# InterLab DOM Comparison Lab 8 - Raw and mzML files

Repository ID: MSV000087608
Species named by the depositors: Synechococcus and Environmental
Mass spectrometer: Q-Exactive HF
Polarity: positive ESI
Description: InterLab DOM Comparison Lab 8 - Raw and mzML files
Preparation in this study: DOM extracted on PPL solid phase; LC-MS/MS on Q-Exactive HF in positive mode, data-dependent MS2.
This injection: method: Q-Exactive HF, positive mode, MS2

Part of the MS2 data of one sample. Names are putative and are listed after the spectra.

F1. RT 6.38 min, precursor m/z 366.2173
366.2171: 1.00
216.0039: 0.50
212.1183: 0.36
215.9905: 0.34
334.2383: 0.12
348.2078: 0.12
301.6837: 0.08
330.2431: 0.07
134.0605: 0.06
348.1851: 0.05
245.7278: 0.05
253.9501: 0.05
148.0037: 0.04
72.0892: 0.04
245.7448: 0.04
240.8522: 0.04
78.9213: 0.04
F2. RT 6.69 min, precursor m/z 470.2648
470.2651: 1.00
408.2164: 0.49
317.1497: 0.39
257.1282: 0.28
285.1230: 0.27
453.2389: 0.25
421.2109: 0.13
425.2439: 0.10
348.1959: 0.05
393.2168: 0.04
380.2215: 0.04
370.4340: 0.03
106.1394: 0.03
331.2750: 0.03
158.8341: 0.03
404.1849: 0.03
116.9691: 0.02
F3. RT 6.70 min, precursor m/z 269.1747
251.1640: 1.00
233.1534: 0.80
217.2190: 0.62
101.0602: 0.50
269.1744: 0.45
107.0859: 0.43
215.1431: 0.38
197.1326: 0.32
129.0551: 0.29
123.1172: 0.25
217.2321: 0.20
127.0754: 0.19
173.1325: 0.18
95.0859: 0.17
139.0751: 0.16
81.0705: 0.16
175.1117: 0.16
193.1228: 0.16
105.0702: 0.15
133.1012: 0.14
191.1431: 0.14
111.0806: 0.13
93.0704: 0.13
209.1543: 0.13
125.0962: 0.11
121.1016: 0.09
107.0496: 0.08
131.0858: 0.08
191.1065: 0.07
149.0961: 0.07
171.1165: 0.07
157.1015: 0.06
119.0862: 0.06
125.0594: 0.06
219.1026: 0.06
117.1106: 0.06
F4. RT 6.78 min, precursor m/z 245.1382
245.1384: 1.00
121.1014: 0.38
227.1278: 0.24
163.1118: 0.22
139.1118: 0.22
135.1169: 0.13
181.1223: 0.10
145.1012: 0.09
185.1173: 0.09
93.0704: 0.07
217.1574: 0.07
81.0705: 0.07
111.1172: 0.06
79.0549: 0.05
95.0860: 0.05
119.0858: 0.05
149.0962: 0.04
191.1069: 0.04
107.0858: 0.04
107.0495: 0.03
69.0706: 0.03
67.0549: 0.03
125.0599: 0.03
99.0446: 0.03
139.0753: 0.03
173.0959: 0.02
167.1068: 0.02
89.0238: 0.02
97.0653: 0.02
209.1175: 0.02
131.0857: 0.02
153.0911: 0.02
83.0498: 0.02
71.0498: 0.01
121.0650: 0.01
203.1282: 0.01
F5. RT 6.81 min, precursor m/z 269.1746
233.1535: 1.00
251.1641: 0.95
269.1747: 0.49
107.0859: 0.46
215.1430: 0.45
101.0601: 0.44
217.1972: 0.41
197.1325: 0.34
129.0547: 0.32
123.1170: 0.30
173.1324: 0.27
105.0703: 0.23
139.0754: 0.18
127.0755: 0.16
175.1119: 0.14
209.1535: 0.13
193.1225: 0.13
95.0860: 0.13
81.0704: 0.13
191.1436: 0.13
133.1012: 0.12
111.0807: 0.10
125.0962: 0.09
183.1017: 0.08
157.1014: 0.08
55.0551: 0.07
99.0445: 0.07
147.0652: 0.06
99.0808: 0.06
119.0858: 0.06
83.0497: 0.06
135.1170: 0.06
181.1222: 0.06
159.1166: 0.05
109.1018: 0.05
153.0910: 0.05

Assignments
F1 (366.2173): Unknown.
F2 (470.2648): The ion is C26H36N3O5+.
Annotated peaks: 257.1282 = C15H17N2O2+; 285.1230 = C16H17N2O3+; 317.1497 = C17H21N2O4+; 348.1959 = C23H26NO2+; 393.2168 = C24H29N2O3+; 408.2164 = C25H30NO4+; 425.2439 = C25H33N2O4+; 453.2389 = C26H33N2O5+; 470.2651 = precursor
F3 (269.1747): The ion is C15H25O4+.
Annotated peaks: 81.0705 = C6H9+; 93.0704 = C7H9+; 95.0859 = C7H11+; 101.0602 = C5H9O2+; 105.0702 = C8H9+; 107.0496 = C7H7O+; 107.0859 = C8H11+; 111.0806 = C7H11O+; 119.0862 = C9H11+; 121.1016 = C9H13+; 123.1172 = C9H15+; 125.0594 = C7H9O2+; 125.0962 = C8H13O+; 127.0754 = C7H11O2+; 129.0551 = C6H9O3+; 131.0858 = C10H11+; 133.1012 = C10H13+; 139.0751 = C8H11O2+; 149.0961 = C10H13O+; 157.1015 = C12H13+; 171.1165 = C13H15+; 173.1325 = C13H17+; 175.1117 = C12H15O+; 191.1065 = C12H15O2+; 191.1431 = C13H19O+; 193.1228 = C12H17O2+; 197.1326 = C15H17+; 209.1543 = C13H21O2+; 215.1431 = C15H19O+; 233.1534 = C15H21O2+; 251.1640 = C15H23O3+; 269.1744 = precursor
F4 (245.1382): The ion is C12H21O5+.
Annotated peaks: 67.0549 = C5H7+; 69.0706 = C5H9+; 79.0549 = C6H7+; 81.0705 = C6H9+; 89.0238 = C3H5O3+; 93.0704 = C7H9+; 95.0860 = C7H11+; 97.0653 = C6H9O+; 99.0446 = C5H7O2+; 107.0495 = C7H7O+; 107.0858 = C8H11+; 111.1172 = C8H15+; 119.0858 = C9H11+; 121.1014 = C9H13+; 125.0599 = C7H9O2+; 131.0857 = C10H11+; 135.1169 = C10H15+; 139.0753 = C8H11O2+; 139.1118 = C9H15O+; 145.1012 = C11H13+; 149.0962 = C10H13O+; 153.0911 = C9H13O2+; 163.1118 = C11H15O+; 167.1068 = C10H15O2+; 173.0959 = C12H13O+; 181.1223 = C11H17O2+; 185.1173 = C10H17O3+; 191.1069 = C12H15O2+; 209.1175 = C12H17O3+; 227.1278 = C12H19O4+; 245.1384 = precursor
F5 (269.1746): The ion is C15H25O4+.
Annotated peaks: 55.0551 = C4H7+; 81.0704 = C6H9+; 83.0497 = C5H7O+; 95.0860 = C7H11+; 99.0445 = C5H7O2+; 99.0808 = C6H11O+; 101.0601 = C5H9O2+; 105.0703 = C8H9+; 107.0859 = C8H11+; 109.1018 = C8H13+; 111.0807 = C7H11O+; 119.0858 = C9H11+; 123.1170 = C9H15+; 125.0962 = C8H13O+; 127.0755 = C7H11O2+; 129.0547 = C6H9O3+; 133.1012 = C10H13+; 135.1170 = C10H15+; 139.0754 = C8H11O2+; 147.0652 = C6H11O4+; 153.0910 = C9H13O2+; 157.1014 = C12H13+; 159.1166 = C12H15+; 173.1324 = C13H17+; 175.1119 = C12H15O+; 181.1222 = C11H17O2+; 183.1017 = C10H15O3+; 191.1436 = C13H19O+; 193.1225 = C12H17O2+; 197.1325 = C15H17+; 209.1535 = C13H21O2+; 215.1430 = C15H19O+; 233.1535 = C15H21O2+; 251.1641 = C15H23O3+; 269.1747 = precursor
